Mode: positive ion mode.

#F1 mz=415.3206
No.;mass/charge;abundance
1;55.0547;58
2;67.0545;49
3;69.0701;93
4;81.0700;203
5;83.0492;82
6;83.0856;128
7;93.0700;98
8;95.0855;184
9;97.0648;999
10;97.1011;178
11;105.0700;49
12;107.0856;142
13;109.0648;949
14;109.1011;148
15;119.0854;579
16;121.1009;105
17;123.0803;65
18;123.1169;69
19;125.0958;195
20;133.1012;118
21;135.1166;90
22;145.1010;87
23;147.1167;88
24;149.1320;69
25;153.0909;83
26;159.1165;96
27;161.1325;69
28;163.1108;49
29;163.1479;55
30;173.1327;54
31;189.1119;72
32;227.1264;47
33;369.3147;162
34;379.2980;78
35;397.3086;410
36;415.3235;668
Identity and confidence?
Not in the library, but it fragments like Testosterone cypionate (CC12CCC(=O)C=C1CCC1C2CCC2(C)C(OC(=O)CCC3CCCC3)CCC12) offset by +2.0157 = +H2. 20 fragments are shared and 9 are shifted. That gives C27H42O3 ([M+H]+). The formula is firmer than the structure. RT 7.6 min.
Peak assignments: m/z 55.0547 C4H7+; m/z 67.0545 C5H7+; m/z 69.0701 C5H9+; m/z 81.0700 C6H9+; m/z 83.0492 C5H7O+; m/z 83.0856 C6H11+; m/z 93.0700 C7H9+; m/z 95.0855 C7H11+; m/z 97.0648 C6H9O+; m/z 97.1011 C7H13+; m/z 105.0700 C8H9+; m/z 107.0856 C8H11+; m/z 109.0648 C7H9O+; m/z 109.1011 C8H13+; m/z 119.0854 C9H11+; m/z 121.1009 C9H13+; m/z 123.0803 C8H11O+; m/z 123.1169 C9H15+; m/z 125.0958 C8H13O+; m/z 133.1012 C10H13+; m/z 135.1166 C10H15+; m/z 145.1010 C11H13+; m/z 147.1167 C11H15+; m/z 149.1320 C11H17+; m/z 159.1165 C12H15+; m/z 161.1325 C12H17+; m/z 163.1108 C11H15O+; m/z 163.1479 C12H19+; m/z 173.1327 C13H17+; m/z 415.3235 C27H43O3+ (precursor)

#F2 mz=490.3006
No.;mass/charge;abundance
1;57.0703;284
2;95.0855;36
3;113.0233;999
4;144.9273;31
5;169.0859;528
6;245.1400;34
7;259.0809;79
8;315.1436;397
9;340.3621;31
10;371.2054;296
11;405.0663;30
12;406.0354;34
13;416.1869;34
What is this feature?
Ion C24H44NO9+, likely [M+NH4]+ of C24H40O9; structure open. Class: Carboxylic acids and derivatives. RT 7.8 min.
Peak assignments: m/z 57.0703 C4H9+; m/z 113.0233 C5H5O3+; m/z 169.0859 C9H13O3+; m/z 259.0809 C11H15O7+; m/z 315.1436 C15H23O7+ loss of C9H21NO2; m/z 371.2054 C19H31O7+ loss of C5H13NO2
Chance of each structure for C24H40O9 [M+NH4]+: tetrakis(2-methylpropyl) oxolane-2,3,4,5-tetracarboxylate, CC(C)COC(=O)C1OC(C(=O)OCC(C)C)C(C(=O)OCC(C)C)C1C(=O)OCC(C)C (10%); tetrabutyl oxolane-2,3,4,5-tetracarboxylate, CCCCOC(=O)C1OC(C(=O)OCCCC)C(C(=O)OCCCC)C1C(=O)OCCCC (8%); other (82%)

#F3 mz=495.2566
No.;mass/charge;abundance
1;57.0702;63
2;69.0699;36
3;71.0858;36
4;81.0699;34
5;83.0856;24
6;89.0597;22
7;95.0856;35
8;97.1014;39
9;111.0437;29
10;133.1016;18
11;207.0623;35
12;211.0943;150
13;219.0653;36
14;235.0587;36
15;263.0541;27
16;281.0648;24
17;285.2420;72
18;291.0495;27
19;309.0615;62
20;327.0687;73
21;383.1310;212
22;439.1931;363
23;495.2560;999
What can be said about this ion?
Ion C24H40NaO9+, likely [M+Na]+ of C24H40O9; structure open. Class: Carboxylic acids and derivatives. This ion alone may not settle the call. RT 7.8 min.
Peak assignments: m/z 57.0702 C4H9+; m/z 69.0699 C5H9+; m/z 71.0858 C5H11+; m/z 81.0699 C6H9+; m/z 83.0856 C6H11+; m/z 89.0597 C4H9O2+; m/z 95.0856 C7H11+; m/z 97.1014 C7H13+; m/z 111.0437 C6H7O2+; m/z 133.1016 C10H13+; m/z 207.0623 C9H12NaO4+; m/z 211.0943 C9H16NaO4+; m/z 219.0653 C12H11O4+; m/z 263.0541 C13H11O6+; m/z 285.2420 C17H33O3+; m/z 327.0687 C12H16NaO9+ loss of C12H24; m/z 383.1310 C16H24NaO9+ loss of C8H16; m/z 439.1931 C20H32NaO9+ loss of C4H8; m/z 495.2560 C24H40NaO9+ (precursor)

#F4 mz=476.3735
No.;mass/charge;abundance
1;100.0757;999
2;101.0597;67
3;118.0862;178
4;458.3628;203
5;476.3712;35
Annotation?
Composition C29H50NO4+; not identified further. Class: Steroids and steroid derivatives. RT 6.1 min.
Peak assignments: m/z 100.0757 C5H10NO+; m/z 101.0597 C5H9O2+; m/z 118.0862 C5H12NO2+; m/z 458.3628 C29H48NO3+ loss of H2O; m/z 476.3712 C29H50NO4+ (precursor)

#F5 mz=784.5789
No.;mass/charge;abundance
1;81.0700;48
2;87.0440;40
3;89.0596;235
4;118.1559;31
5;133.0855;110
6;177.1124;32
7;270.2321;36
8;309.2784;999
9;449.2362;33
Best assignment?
Ion C40H82NO13+, likely [M+NH4]+ of C40H78O13; structure open. RT 8.2 min.
Peak assignments: m/z 81.0700 C6H9+; m/z 87.0440 C4H7O2+; m/z 89.0596 C4H9O2+; m/z 133.0855 C6H13O3+; m/z 309.2784 C20H37O2+
Chance of each structure for C40H78O13 [M+NH4]+: CCCCCCCCC=CCCCCCCCC(=O)OCCOCCOCCOCCOCCOCCOCCOCCOCCOCCOCCO (in silico) (20%); other (80%)

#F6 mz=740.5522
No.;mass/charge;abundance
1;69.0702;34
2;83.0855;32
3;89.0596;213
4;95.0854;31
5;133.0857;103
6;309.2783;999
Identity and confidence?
Ion C38H78NO12+, likely [M+NH4]+ of C38H74O12; structure open. RT 8.3 min.
Peak assignments: m/z 89.0596 C4H9O2+; m/z 133.0857 C6H13O3+; m/z 309.2783 C20H37O2+
Chance of each structure for C38H74O12 [M+NH4]+: CCCCCCCCC=CCCCCCCCC(=O)OCCOCCOCCOCCOCCOCCOCCOCCOCCOCCO (in silico) (22%); other (78%)

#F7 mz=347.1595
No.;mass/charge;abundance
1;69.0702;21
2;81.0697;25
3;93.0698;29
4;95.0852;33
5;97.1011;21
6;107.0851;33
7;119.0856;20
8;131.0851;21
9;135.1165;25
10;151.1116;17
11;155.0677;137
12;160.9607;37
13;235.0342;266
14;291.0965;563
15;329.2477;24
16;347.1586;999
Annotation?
Ion C14H29NaO6P+, likely [M+Na]+ of C14H29O6P; structure open. RT 6.3 min.
Peak assignments: m/z 81.0697 C6H9+; m/z 93.0698 C7H9+; m/z 95.0852 C7H11+; m/z 107.0851 C8H11+; m/z 135.1165 C10H15+; m/z 155.0677 C6H12NaO3+ loss of C8H17O3P; m/z 160.9607 C2H3NaO5P+ loss of C12H26O; m/z 235.0342 C6H13NaO6P+ loss of C8H16; m/z 291.0965 C10H21NaO6P+ loss of C4H8; m/z 347.1586 C14H29NaO6P+ (precursor)
Chance of each structure for C14H29O6P [M+Na]+: CCCCOC(=O)COP(=O)(OCCCC)OCCCC (in silico) (17%); other (83%)

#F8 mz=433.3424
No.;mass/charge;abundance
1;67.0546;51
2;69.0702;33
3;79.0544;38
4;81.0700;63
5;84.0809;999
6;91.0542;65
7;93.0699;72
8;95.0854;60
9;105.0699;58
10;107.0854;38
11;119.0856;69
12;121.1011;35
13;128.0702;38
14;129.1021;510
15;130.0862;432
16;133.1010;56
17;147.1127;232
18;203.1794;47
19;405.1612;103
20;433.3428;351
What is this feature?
[M+H]+ of FA 20:4 amide of lysine, C26H44N2O3; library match, given at the level the spectrum supports. (N-acyl amide). RT 6.0 min.
Peak assignments: m/z 67.0546 C5H7+; m/z 69.0702 C5H9+; m/z 79.0544 C6H7+; m/z 81.0700 C6H9+; m/z 84.0809 C5H10N+; m/z 91.0542 C7H7+; m/z 93.0699 C7H9+; m/z 95.0854 C7H11+; m/z 105.0699 C8H9+; m/z 107.0854 C8H11+; m/z 119.0856 C9H11+; m/z 121.1011 C9H13+; m/z 128.0702 C6H10NO2+; m/z 129.1021 C6H13N2O+; m/z 130.0862 C6H12NO2+; m/z 133.1010 C10H13+; m/z 147.1127 C6H15N2O2+; m/z 203.1794 C15H23+; m/z 433.3428 C26H45N2O3+ (precursor)

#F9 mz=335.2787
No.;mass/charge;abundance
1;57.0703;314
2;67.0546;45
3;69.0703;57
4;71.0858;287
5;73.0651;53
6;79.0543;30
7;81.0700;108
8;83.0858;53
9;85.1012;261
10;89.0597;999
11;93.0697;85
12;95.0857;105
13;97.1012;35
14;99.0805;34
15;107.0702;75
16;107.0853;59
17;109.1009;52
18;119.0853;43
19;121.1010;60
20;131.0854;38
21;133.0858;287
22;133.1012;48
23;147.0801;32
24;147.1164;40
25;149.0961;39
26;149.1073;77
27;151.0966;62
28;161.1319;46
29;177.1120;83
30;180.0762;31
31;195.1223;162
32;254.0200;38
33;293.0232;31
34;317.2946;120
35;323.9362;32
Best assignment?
Ion C18H39O5+, likely [M+H]+ of C18H38O5; structure open. Class: Organooxygen compounds. RT 6.4 min.
Peak assignments: m/z 57.0703 C4H9+; m/z 67.0546 C5H7+; m/z 69.0703 C5H9+; m/z 71.0858 C5H11+; m/z 73.0651 C4H9O+; m/z 81.0700 C6H9+; m/z 83.0858 C6H11+; m/z 85.1012 C6H13+; m/z 93.0697 C7H9+; m/z 95.0857 C7H11+; m/z 107.0702 C4H11O3+; m/z 107.0853 C8H11+; m/z 109.1009 C8H13+; m/z 119.0853 C9H11+; m/z 121.1010 C9H13+; m/z 133.1012 C10H13+; m/z 147.1164 C11H15+ loss of C7H24O5; m/z 151.0966 C6H15O4+ loss of C12H24O; m/z 161.1319 C12H17+ loss of C6H22O5; m/z 195.1223 C8H19O5+ loss of C10H20
Chance of each structure for C18H38O5 [M+H]+: 2-[2-[2-(2-decoxyethoxy)ethoxy]ethoxy]ethanol, CCCCCCCCCCOCCOCCOCCOCCO (41%); other (59%)

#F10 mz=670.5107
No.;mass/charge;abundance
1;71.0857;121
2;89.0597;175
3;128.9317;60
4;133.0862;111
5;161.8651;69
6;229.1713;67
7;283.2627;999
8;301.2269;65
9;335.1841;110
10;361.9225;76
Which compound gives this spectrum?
Ion C34H72NO11+, likely [M+NH4]+ of C34H68O11; structure open. Class: Fatty Acyls. RT 8.2 min.
Peak assignments: m/z 71.0857 C5H11+; m/z 89.0597 C4H9O2+; m/z 133.0862 C6H13O3+; m/z 283.2627 C18H35O2+; m/z 335.1841 C19H27O5+
Chance of each structure for C34H68O11 [M+NH4]+: CCCCCCCCCCCCCCCC(=O)OCCOCCOCCOCCOCCOCCOCCOCCOCCO (51%); other (49%)

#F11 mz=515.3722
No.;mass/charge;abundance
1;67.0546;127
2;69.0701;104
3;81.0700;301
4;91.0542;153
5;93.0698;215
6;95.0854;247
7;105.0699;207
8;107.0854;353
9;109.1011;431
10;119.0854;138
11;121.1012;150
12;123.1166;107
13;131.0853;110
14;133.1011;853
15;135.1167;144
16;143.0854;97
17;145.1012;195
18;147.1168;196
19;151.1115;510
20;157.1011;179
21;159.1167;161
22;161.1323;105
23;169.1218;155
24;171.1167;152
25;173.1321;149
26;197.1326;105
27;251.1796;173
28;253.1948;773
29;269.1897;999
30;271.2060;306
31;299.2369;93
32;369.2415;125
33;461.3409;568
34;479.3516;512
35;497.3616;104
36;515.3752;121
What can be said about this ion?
Composition C32H51O5+; not identified further. RT 6.3 min.
Peak assignments: m/z 67.0546 C5H7+; m/z 69.0701 C5H9+; m/z 81.0700 C6H9+; m/z 91.0542 C7H7+; m/z 93.0698 C7H9+; m/z 95.0854 C7H11+; m/z 105.0699 C8H9+; m/z 107.0854 C8H11+; m/z 109.1011 C8H13+; m/z 119.0854 C9H11+; m/z 121.1012 C9H13+; m/z 123.1166 C9H15+; m/z 131.0853 C10H11+; m/z 133.1011 C10H13+; m/z 135.1167 C10H15+; m/z 143.0854 C11H11+; m/z 145.1012 C11H13+; m/z 147.1168 C11H15+; m/z 151.1115 C10H15O+; m/z 157.1011 C12H13+; m/z 159.1167 C12H15+; m/z 161.1323 C12H17+; m/z 169.1218 C10H17O2+; m/z 171.1167 C13H15+; m/z 173.1321 C13H17+; m/z 197.1326 C15H17+; m/z 251.1796 C19H23+; m/z 253.1948 C19H25+; m/z 269.1897 C19H25O+; m/z 271.2060 C19H27O+; m/z 299.2369 C21H31O+; m/z 369.2415 C24H33O3+ loss of C8H18O2; m/z 461.3409 C32H45O2+ loss of 3 H2O; m/z 479.3516 C32H47O3+ loss of 2 H2O; m/z 497.3616 C32H49O4+ loss of H2O; m/z 515.3752 C32H51O5+ (precursor)

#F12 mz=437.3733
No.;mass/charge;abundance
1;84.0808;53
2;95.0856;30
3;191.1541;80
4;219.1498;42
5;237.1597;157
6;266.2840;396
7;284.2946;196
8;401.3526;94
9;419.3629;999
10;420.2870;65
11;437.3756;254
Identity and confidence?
Ion formula probably C26H49N2O3+. RT 6.4 min.
Peak assignments: m/z 84.0808 C5H10N+; m/z 191.1541 C12H19N2+; m/z 219.1498 C13H19N2O+; m/z 237.1597 C13H21N2O2+; m/z 266.2840 C18H36N+ loss of C8H13NO3; m/z 284.2946 C18H38NO+ loss of C8H11NO2; m/z 401.3526 C26H45N2O+ loss of 2 H2O; m/z 419.3629 C26H47N2O2+ loss of H2O; m/z 437.3756 C26H49N2O3+ (precursor)

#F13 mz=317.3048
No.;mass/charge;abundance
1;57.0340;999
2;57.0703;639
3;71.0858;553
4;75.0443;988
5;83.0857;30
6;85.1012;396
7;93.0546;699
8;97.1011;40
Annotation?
C19H40O3, [M+H]+: MG O-16:0 or an isomer (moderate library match). RT 6.9 min.
Peak assignments: m/z 57.0340 C3H5O+; m/z 57.0703 C4H9+; m/z 71.0858 C5H11+; m/z 75.0443 C3H7O2+; m/z 85.1012 C6H13+; m/z 93.0546 C3H9O3+; m/z 97.1011 C7H13+

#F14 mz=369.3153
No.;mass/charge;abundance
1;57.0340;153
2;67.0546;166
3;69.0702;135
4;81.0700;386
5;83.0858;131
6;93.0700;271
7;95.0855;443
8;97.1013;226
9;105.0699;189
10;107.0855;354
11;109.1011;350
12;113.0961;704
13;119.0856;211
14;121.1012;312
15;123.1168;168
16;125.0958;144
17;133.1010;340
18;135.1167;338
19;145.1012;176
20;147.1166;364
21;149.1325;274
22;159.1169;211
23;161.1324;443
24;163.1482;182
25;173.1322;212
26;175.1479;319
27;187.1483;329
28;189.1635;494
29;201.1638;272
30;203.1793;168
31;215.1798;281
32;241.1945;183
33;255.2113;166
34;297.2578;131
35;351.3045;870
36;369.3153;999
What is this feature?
Level 3: related to the [M+H-H2O]+ ion of 24-oxocholesterol (LMST01010133), CC(C)C(=O)CCC(C)C1CCC2C3CC=C4CC(O)CCC4(C)C3CCC12C, with -CH2 (-14.0157 Da). (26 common, 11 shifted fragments) That gives C26H41O+. Treat the relationship as a lead only. RT 6.2 min.
Peak assignments: m/z 57.0340 C3H5O+; m/z 67.0546 C5H7+; m/z 69.0702 C5H9+; m/z 81.0700 C6H9+; m/z 83.0858 C6H11+; m/z 93.0700 C7H9+; m/z 95.0855 C7H11+; m/z 105.0699 C8H9+; m/z 107.0855 C8H11+; m/z 109.1011 C8H13+; m/z 113.0961 C7H13O+; m/z 119.0856 C9H11+; m/z 121.1012 C9H13+; m/z 123.1168 C9H15+; m/z 133.1010 C10H13+; m/z 135.1167 C10H15+; m/z 145.1012 C11H13+; m/z 147.1166 C11H15+; m/z 149.1325 C11H17+; m/z 159.1169 C12H15+; m/z 161.1324 C12H17+; m/z 163.1482 C12H19+; m/z 173.1322 C13H17+ loss of C13H24O; m/z 175.1479 C13H19+ loss of C13H22O; m/z 187.1483 C14H19+ loss of C12H22O; m/z 189.1635 C14H21+ loss of C12H20O; m/z 201.1638 C15H21+ loss of C11H20O; m/z 203.1793 C15H23+ loss of C11H18O; m/z 215.1798 C16H23+ loss of C10H18O; m/z 241.1945 C18H25+ loss of C8H16O; m/z 255.2113 C19H27+ loss of C7H14O; m/z 297.2578 C22H33+ loss of C4H8O; m/z 351.3045 C26H39+ loss of H2O; m/z 369.3153 C26H41O+ (precursor)

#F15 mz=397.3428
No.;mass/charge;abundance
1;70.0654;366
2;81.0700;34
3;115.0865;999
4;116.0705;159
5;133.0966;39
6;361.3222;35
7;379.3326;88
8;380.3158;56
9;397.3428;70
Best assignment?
Level 3: related to FA 16:1 amide of ornithine, with +C2H4 (+28.0313 Da). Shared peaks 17, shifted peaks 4. Formula C23H44N2O3, [M+H]+. Suggests C2H4 more (chain two carbons longer, or two methyls). RT 6.2 min.
Peak assignments: m/z 70.0654 C4H8N+; m/z 81.0700 C6H9+; m/z 115.0865 C5H11N2O+; m/z 116.0705 C5H10NO2+; m/z 133.0966 C5H13N2O2+; m/z 361.3222 C23H41N2O+ loss of 2 H2O; m/z 379.3326 C23H43N2O2+ loss of H2O; m/z 380.3158 C23H42NO3+ loss of NH3; m/z 397.3428 C23H45N2O3+ (precursor)

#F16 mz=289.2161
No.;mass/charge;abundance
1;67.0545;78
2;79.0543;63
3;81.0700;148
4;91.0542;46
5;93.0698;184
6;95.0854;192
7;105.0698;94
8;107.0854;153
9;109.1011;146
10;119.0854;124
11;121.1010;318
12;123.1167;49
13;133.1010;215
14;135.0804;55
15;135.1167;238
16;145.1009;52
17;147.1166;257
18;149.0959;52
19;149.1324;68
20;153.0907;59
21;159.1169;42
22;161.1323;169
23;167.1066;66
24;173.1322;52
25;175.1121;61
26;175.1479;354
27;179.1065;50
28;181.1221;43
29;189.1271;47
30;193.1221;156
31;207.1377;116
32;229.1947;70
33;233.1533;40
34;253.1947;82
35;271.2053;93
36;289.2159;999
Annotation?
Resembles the [M+H-H2O]+ spectrum of FA 20:4;O (m/z 303.2319); the precursor differs by -CH2. 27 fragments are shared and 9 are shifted. That gives C19H29O2+. The scaffold is a hypothesis. RT 6.8 min.
Peak assignments: m/z 67.0545 C5H7+; m/z 79.0543 C6H7+; m/z 81.0700 C6H9+; m/z 91.0542 C7H7+ loss of C12H22O2; m/z 93.0698 C7H9+ loss of C12H20O2; m/z 95.0854 C7H11+ loss of C12H18O2; m/z 105.0698 C8H9+ loss of C11H20O2; m/z 107.0854 C8H11+ loss of C11H18O2; m/z 109.1011 C8H13+ loss of C11H16O2; m/z 119.0854 C9H11+ loss of C10H18O2; m/z 121.1010 C9H13+ loss of C10H16O2; m/z 123.1167 C9H15+ loss of C10H14O2; m/z 133.1010 C10H13+ loss of C9H16O2; m/z 135.0804 C9H11O+ loss of C10H18O; m/z 135.1167 C10H15+ loss of C9H14O2; m/z 145.1009 C11H13+ loss of C8H16O2; m/z 147.1166 C11H15+ loss of C8H14O2; m/z 149.0959 C10H13O+ loss of C9H16O; m/z 149.1324 C11H17+ loss of C8H12O2; m/z 153.0907 C9H13O2+ loss of C10H16; m/z 159.1169 C12H15+ loss of C7H14O2; m/z 161.1323 C12H17+ loss of C7H12O2; m/z 167.1066 C10H15O2+ loss of C9H14; m/z 173.1322 C13H17+ loss of C6H12O2; m/z 175.1479 C13H19+ loss of C6H10O2; m/z 179.1065 C11H15O2+ loss of C8H14; m/z 181.1221 C11H17O2+ loss of C8H12; m/z 193.1221 C12H17O2+ loss of C7H12; m/z 207.1377 C13H19O2+ loss of C6H10; m/z 253.1947 C19H25+ loss of 2 H2O; m/z 271.2053 C19H27O+ loss of H2O; m/z 289.2159 C19H29O2+ (precursor)

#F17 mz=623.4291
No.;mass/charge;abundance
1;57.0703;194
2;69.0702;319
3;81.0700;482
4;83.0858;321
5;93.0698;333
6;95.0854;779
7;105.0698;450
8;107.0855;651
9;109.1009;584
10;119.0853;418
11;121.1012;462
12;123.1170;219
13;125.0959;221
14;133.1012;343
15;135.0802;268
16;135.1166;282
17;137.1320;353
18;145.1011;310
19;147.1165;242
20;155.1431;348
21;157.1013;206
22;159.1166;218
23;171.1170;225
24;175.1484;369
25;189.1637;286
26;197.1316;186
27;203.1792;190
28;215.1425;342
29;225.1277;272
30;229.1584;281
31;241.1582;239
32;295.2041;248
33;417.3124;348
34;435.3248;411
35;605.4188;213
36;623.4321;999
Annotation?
Composition C39H59O6+; not identified further. RT 7.3 min.
Peak assignments: m/z 57.0703 C4H9+; m/z 69.0702 C5H9+; m/z 81.0700 C6H9+; m/z 83.0858 C6H11+; m/z 93.0698 C7H9+; m/z 95.0854 C7H11+; m/z 105.0698 C8H9+; m/z 107.0855 C8H11+; m/z 109.1009 C8H13+; m/z 119.0853 C9H11+; m/z 121.1012 C9H13+; m/z 123.1170 C9H15+; m/z 125.0959 C8H13O+; m/z 133.1012 C10H13+; m/z 135.0802 C9H11O+; m/z 135.1166 C10H15+; m/z 137.1320 C10H17+; m/z 145.1011 C11H13+; m/z 147.1165 C11H15+; m/z 155.1431 C10H19O+; m/z 157.1013 C12H13+; m/z 159.1166 C12H15+; m/z 171.1170 C13H15+; m/z 175.1484 C13H19+; m/z 189.1637 C14H21+; m/z 197.1316 C15H17+; m/z 203.1792 C15H23+; m/z 215.1425 C15H19O+; m/z 225.1277 C16H17O+; m/z 229.1584 C16H21O+; m/z 241.1582 C17H21O+; m/z 435.3248 C30H43O2+ loss of C9H16O4; m/z 605.4188 C39H57O5+ loss of H2O; m/z 623.4321 C39H59O6+ (precursor)

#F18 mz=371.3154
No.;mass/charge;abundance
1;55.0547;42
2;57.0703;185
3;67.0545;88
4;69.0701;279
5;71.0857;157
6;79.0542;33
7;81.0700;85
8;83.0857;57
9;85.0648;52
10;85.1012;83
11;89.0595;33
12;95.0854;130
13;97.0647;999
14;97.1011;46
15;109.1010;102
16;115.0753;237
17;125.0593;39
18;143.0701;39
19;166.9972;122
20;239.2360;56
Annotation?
Ion C22H43O4+, likely [M+H]+ of C22H42O4; structure open. RT 7.7 min.
Peak assignments: m/z 55.0547 C4H7+; m/z 57.0703 C4H9+; m/z 67.0545 C5H7+; m/z 69.0701 C5H9+; m/z 71.0857 C5H11+; m/z 81.0700 C6H9+; m/z 83.0857 C6H11+; m/z 85.0648 C5H9O+; m/z 85.1012 C6H13+; m/z 95.0854 C7H11+; m/z 97.0647 C6H9O+; m/z 97.1011 C7H13+; m/z 109.1010 C8H13+; m/z 115.0753 C6H11O2+; m/z 239.2360 C16H31O+ loss of C6H12O3

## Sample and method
Source given for the study: environmental samples
Instrument: Q Exactive
Method: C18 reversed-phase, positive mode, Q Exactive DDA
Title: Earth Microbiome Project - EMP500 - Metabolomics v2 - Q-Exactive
